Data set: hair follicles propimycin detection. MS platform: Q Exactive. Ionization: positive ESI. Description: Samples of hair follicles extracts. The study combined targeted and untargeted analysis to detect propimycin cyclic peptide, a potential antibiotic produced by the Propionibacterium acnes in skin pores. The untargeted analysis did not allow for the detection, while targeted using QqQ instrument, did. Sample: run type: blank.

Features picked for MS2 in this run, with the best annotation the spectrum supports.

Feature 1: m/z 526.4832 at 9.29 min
81.070  294 "C6H9+"
95.086  408 "C7H11+"
236.238  308 "C16H30N+"
254.247  442 "C16H32NO+"
264.268  309 "C18H34N+"
272.258  614 "C16H34NO2+"
282.279  356 "C18H36NO+"
300.289  496 "C18H38NO2+"
508.475  352 "C32H62NO3+ loss of H2O"
526.484  999 "C32H64NO4+ precursor"
What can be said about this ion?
Level 4: C32H64NO4+.

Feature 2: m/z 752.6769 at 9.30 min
81.070  710 "C6H9+"
83.086  335 "C6H11+"
95.086  999 "C7H11+"
109.101  683 "C8H13+"
123.117  331 "C9H15+"
481.425  833 "C30H57O4+"
493.425  333 "C31H57O4+"
495.441  460 "C31H59O4+"
507.441  457 "C32H59O4+"
509.456  608 "C32H61O4+"
What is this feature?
triacylglycerol; TG 43:1; C46H86O6; [M+NH4]+.

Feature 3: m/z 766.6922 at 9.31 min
81.070  568 "C6H9+"
83.086  355 "C6H11+"
85.101  338 "C6H13+"
95.086  807 "C7H11+"
97.101  287 "C7H13+"
109.101  531 "C8H13+"
495.441  999 "C31H59O4+"
507.441  303 "C32H59O4+"
521.457  446 "C33H61O4+"
523.472  730 "C33H63O4+"
Annotation?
Level 3: TG 44:1 | C47H88O6 | [M+NH4]+. Only the total of carbons and double bonds is known.

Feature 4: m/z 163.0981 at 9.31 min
81.045  401 "C4H5N2+ loss of C4H6N2"
82.053  386
83.061  144 "C4H7N2+ loss of C4H4N2"
95.060  133 "C5H7N2+ loss of C3H4N2"
122.071  917 "C6H8N3+ loss of C2H3N"
123.079  380
124.088  166 "C6H10N3+ loss of C2HN"
136.087  355 "C7H10N3+ loss of HCN"
140.082  218
163.098  999 "C8H11N4+ precursor"
What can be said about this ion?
Ion formula C8H11N4+; adduct and structure open.

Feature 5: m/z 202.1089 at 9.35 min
79.029  38
93.045  58 "C5H5N2+ loss of C5H7N3"
120.056  172 "C6H6N3+ loss of C4H6N2"
121.064  43
134.071  47 "C7H8N3+ loss of C3H4N2"
161.082  999 "C8H9N4+ loss of C2H3N"
162.087  93
163.098  31
179.093  128
202.109  186 "C10H12N5+ precursor"
What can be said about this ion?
Ion formula C10H12N5+; adduct and structure open.

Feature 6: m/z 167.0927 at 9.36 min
109.076  35
122.071  38
124.087  145 "C6H10N3+ loss of HNCO"
125.082  999 "C5H9N4+ loss of C2H2O"
126.086  58
150.103  35
167.092  115 "C7H11N4O+ precursor"
Which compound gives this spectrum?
Likely formula C7H10N4O ([M+H]+, ion C7H11N4O+).
Candidates for C7H10N4O [M+H]+, with the chance of each: 6% CC(=O)Nc1nc(C)nc(C)n1 (in silico) | 5% CC(=O)Nc1nnc(C)c(C)n1 (in silico) | 4% N-[6-(methylamino)pyrimidin-4-yl]acetamide, CNc1cc(NC(C)=O)ncn1 | 85% none of these

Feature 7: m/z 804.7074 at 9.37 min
81.070  599 "C6H9+"
83.086  364 "C6H11+"
95.086  493 "C7H11+"
111.080  369 "C7H11O+"
121.101  771 "C9H13+"
135.117  531 "C10H15+"
311.258  449 "C19H35O3+"
533.456  999 "C34H61O4+"
534.460  449
547.472  528 "C35H63O4+"
Which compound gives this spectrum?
Level 3: TG 47:3 | C50H90O6 | [M+NH4]+. Only the total of carbons and double bonds is known.

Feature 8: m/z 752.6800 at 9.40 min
81.070  638 "C6H9+"
83.086  372 "C6H11+"
95.086  986 "C7H11+"
109.101  641 "C8H13+"
123.117  367 "C9H15+"
481.425  999 "C30H57O4+"
495.441  524 "C31H59O4+"
507.441  484 "C32H59O4+"
509.456  671 "C32H61O4+"
521.457  373 "C33H61O4+"
Annotation?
Level 3: TG 43:1 | C46H86O6 | [M+NH4]+. Sum composition; the individual chains are not resolved.

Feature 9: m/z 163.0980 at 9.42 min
81.045  416 "C4H5N2+ loss of C4H6N2"
82.053  434
83.060  130 "C4H7N2+ loss of C4H4N2"
95.060  142 "C5H7N2+ loss of C3H4N2"
122.071  999 "C6H8N3+ loss of C2H3N"
123.079  440
124.088  173 "C6H10N3+ loss of C2HN"
136.087  373 "C7H10N3+ loss of HCN"
140.082  221
163.098  992 "C8H11N4+ precursor"
Best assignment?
Ion formula C8H11N4+; adduct and structure open.

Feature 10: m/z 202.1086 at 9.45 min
79.029  38
93.045  56 "C5H5N2+ loss of C5H7N3"
120.056  166 "C6H6N3+ loss of C4H6N2"
121.064  33
134.071  45 "C7H8N3+ loss of C3H4N2"
161.082  999 "C8H9N4+ loss of C2H3N"
162.087  101
163.098  30
179.093  118
202.109  204 "C10H12N5+ precursor"
Which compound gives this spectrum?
Ion formula C10H12N5+; adduct and structure open.

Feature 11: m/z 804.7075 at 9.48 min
81.070  601 "C6H9+"
83.086  342 "C6H11+"
95.086  509 "C7H11+"
111.080  328 "C7H11O+"
121.101  746 "C9H13+"
135.117  495 "C10H15+"
311.257  405 "C19H35O3+"
533.457  999 "C34H61O4+"
534.460  424
547.472  489 "C35H63O4+"
What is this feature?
Level 3: TG 47:3 | C50H90O6 | [M+NH4]+.

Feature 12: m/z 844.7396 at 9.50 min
81.070  946 "C6H9+"
93.070  313 "C7H9+"
95.086  999 "C7H11+"
109.101  474 "C8H13+"
121.101  545 "C9H13+"
123.117  287 "C9H15+"
135.117  335 "C10H15+"
547.472  876 "C35H63O4+"
548.473  300
573.488  644 "C37H65O4+"
What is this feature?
Ion formula C53H98NO6+; adduct and structure open. Likely class: Glycerolipids.

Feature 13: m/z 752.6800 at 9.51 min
81.070  643 "C6H9+"
83.086  345 "C6H11+"
95.086  999 "C7H11+"
109.101  599 "C8H13+"
123.117  318 "C9H15+"
481.425  880 "C30H57O4+"
493.425  304 "C31H57O4+"
495.440  458 "C31H59O4+"
507.441  420 "C32H59O4+"
509.456  604 "C32H61O4+"
What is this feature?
Level 3: TG 43:1 | C46H86O6 | [M+NH4]+. Only the total of carbons and double bonds is known.

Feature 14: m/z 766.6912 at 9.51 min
81.070  682 "C6H9+"
83.086  330 "C6H11+"
85.101  347 "C6H13+"
95.086  999 "C7H11+"
97.101  331 "C7H13+"
109.101  667 "C8H13+"
123.117  314 "C9H15+"
495.441  839 "C31H59O4+"
521.457  371 "C33H61O4+"
523.472  641 "C33H63O4+"
Which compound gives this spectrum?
Level 3: TG 44:1 | C47H88O6 | [M+NH4]+. Only the total of carbons and double bonds is known.

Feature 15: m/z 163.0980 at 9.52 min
81.045  407 "C4H5N2+ loss of C4H6N2"
82.053  394
83.060  146 "C4H7N2+ loss of C4H4N2"
95.060  135 "C5H7N2+ loss of C3H4N2"
122.071  999 "C6H8N3+ loss of C2H3N"
123.079  405
124.087  154 "C6H10N3+ loss of C2HN"
136.087  431 "C7H10N3+ loss of HCN"
140.082  243
163.098  976 "C8H11N4+ precursor"
What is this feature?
Ion formula C8H11N4+; adduct and structure open.

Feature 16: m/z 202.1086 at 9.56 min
79.029  35
93.045  55 "C5H5N2+ loss of C5H7N3"
95.060  30
120.056  160 "C6H6N3+ loss of C4H6N2"
134.071  41 "C7H8N3+ loss of C3H4N2"
161.082  999 "C8H9N4+ loss of C2H3N"
162.088  97
163.098  31
179.093  117
202.109  173 "C10H12N5+ precursor"
Best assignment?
Ion formula C10H12N5+; adduct and structure open.

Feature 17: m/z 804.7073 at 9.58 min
81.070  455 "C6H9+"
83.086  311 "C6H11+"
95.086  440 "C7H11+"
111.081  303 "C7H11O+"
121.101  635 "C9H13+"
135.117  445 "C10H15+"
311.258  398 "C19H35O3+"
533.457  999 "C34H61O4+"
534.460  423
547.472  498 "C35H63O4+"
What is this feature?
Lipid: TG 47:3 (C50H90O6, [M+NH4]+).

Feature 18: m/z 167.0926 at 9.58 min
109.076  36
122.071  44 "C6H8N3+ loss of CH3NO"
124.087  172 "C6H10N3+ loss of HNCO"
125.082  999 "C5H9N4+ loss of C2H2O"
126.086  64
150.103  44
167.093  150 "C7H11N4O+ precursor"
What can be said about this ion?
Likely formula C7H10N4O ([M+H]+, ion C7H11N4O+). Likely class: Organonitrogen compounds.
Candidates for C7H10N4O [M+H]+, with the chance of each: 6% CC(=O)Nc1nc(C)nc(C)n1 (in silico) | 5% CC(=O)Nc1nnc(C)c(C)n1 (in silico) | 4% N-[6-(methylamino)pyrimidin-4-yl]acetamide, CNc1cc(NC(C)=O)ncn1 | 85% none of these

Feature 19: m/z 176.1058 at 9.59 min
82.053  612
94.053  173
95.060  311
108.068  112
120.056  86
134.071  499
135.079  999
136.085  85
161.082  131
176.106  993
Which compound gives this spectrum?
Ion formula C9H15NNaO+; adduct and structure open. This ion alone may not settle the call.

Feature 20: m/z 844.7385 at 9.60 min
81.070  945 "C6H9+"
83.086  425 "C6H11+"
93.070  321 "C7H9+"
95.086  999 "C7H11+"
97.101  403 "C7H13+"
109.101  555 "C8H13+"
121.101  667 "C9H13+"
135.117  535 "C10H15+"
547.472  809 "C35H63O4+"
573.489  665 "C37H65O4+"
Which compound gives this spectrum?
Level 3: TG 50:4 | C53H94O6 | [M+NH4]+. Sum composition; the individual chains are not resolved.

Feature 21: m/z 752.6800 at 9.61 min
81.070  635 "C6H9+"
83.086  395 "C6H11+"
95.086  999 "C7H11+"
109.101  625 "C8H13+"
123.117  325 "C9H15+"
481.425  892 "C30H57O4+"
493.425  314 "C31H57O4+"
495.441  459 "C31H59O4+"
507.441  411 "C32H59O4+"
509.456  568 "C32H61O4+"
Best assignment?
Level 3: TG 43:1 | C46H86O6 | [M+NH4]+. Only the total of carbons and double bonds is known.

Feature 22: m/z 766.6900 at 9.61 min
81.070  668 "C6H9+"
83.086  341 "C6H11+"
85.101  299 "C6H13+"
95.086  999 "C7H11+"
97.101  303 "C7H13+"
109.101  618 "C8H13+"
495.440  908 "C31H59O4+"
507.441  314 "C32H59O4+"
521.457  429 "C33H61O4+"
523.471  778 "C33H63O4+"
Best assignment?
triacylglycerol; TG 44:1; C47H88O6; [M+NH4]+. Sum composition; the individual chains are not resolved.

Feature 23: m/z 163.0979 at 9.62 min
81.045  412 "C4H5N2+ loss of C4H6N2"
82.053  422
83.060  133 "C4H7N2+ loss of C4H4N2"
95.060  133 "C5H7N2+ loss of C3H4N2"
122.071  999 "C6H8N3+ loss of C2H3N"
123.079  403
124.087  181 "C6H10N3+ loss of C2HN"
136.087  402 "C7H10N3+ loss of HCN"
140.082  238
163.098  995 "C8H11N4+ precursor"
What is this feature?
Ion formula C8H11N4+; adduct and structure open.

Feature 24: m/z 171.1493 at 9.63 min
83.061  34 "C4H7N2+ loss of C5H12O"
83.086  115 "C6H11+ loss of C3H8N2O"
89.071  678 "C3H9N2O+ loss of C6H10"
91.029  221
124.087  61
126.102  72
132.056  237
146.073  39
150.066  42
171.149  999 "C9H19N2O+ precursor"
What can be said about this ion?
Likely formula C9H18N2O ([M+H]+, ion C9H19N2O+).
Candidates for C9H18N2O [M+H]+, with the chance of each: 14% 3-Cyclohexyl-1,1-dimethylurea, CN(C)C(=O)NC1CCCCC1 | 86% none of these

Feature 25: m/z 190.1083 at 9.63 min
80.050  108 "C5H6N+ loss of C4H6N4"
107.060  129 "C6H7N2+ loss of C3H5N3"
108.056  101 "C5H6N3+ loss of C4H6N2"
110.071  67 "C5H8N3+ loss of C4H4N2"
124.087  143 "C6H10N3+ loss of C3H2N2"
148.087  164 "C8H10N3+ loss of CH2N2"
149.082  999 "C7H9N4+ loss of C2H3N"
150.088  66
167.007  194
190.108  172 "C9H12N5+ precursor"
Identity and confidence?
Ion formula C9H12N5+; adduct and structure open.

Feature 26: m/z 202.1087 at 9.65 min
79.029  34
93.045  50 "C5H5N2+ loss of C5H7N3"
120.056  168 "C6H6N3+ loss of C4H6N2"
121.064  43
134.071  47 "C7H8N3+ loss of C3H4N2"
161.082  999 "C8H9N4+ loss of C2H3N"
162.087  98
179.093  128
202.109  167 "C10H12N5+ precursor"
Best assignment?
Ion formula C10H12N5+; adduct and structure open. Possibly formed in the source.

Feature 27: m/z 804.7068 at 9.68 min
81.070  605 "C6H9+"
83.086  395 "C6H11+"
95.086  545 "C7H11+"
111.080  331 "C7H11O+"
121.101  750 "C9H13+"
135.117  519 "C10H15+"
311.258  416 "C19H35O3+"
533.456  999 "C34H61O4+"
534.459  406
547.472  494 "C35H63O4+"
Annotation?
Level 3: TG 47:3 | C50H90O6 | [M+NH4]+. Sum composition; the individual chains are not resolved.

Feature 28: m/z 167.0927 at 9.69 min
109.076  30
122.071  34
124.087  167 "C6H10N3+ loss of HNCO"
125.082  999 "C5H9N4+ loss of C2H2O"
126.086  55
150.103  37
167.092  128 "C7H11N4O+ precursor"
What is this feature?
Likely formula C7H10N4O ([M+H]+, ion C7H11N4O+). Likely class: Organonitrogen compounds.
Candidates for C7H10N4O [M+H]+, with the chance of each: 6% CC(=O)Nc1nc(C)nc(C)n1 (in silico) | 5% CC(=O)Nc1nnc(C)c(C)n1 (in silico) | 4% N-[6-(methylamino)pyrimidin-4-yl]acetamide, CNc1cc(NC(C)=O)ncn1 | 85% none of these

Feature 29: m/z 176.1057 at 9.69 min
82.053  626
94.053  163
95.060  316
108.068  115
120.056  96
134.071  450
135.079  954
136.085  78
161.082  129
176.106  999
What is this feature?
Ion formula C9H15NNaO+; adduct and structure open. This ion alone may not settle the call.

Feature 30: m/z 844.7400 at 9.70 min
81.070  999 "C6H9+"
83.086  380 "C6H11+"
95.086  986 "C7H11+"
97.101  398 "C7H13+"
109.101  454 "C8H13+"
121.101  615 "C9H13+"
135.117  498 "C10H15+"
547.472  743 "C35H63O4+"
573.488  868 "C37H65O4+"
574.492  398
What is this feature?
triacylglycerol; TG 50:4; C53H94O6; [M+NH4]+. Sum composition; the individual chains are not resolved.
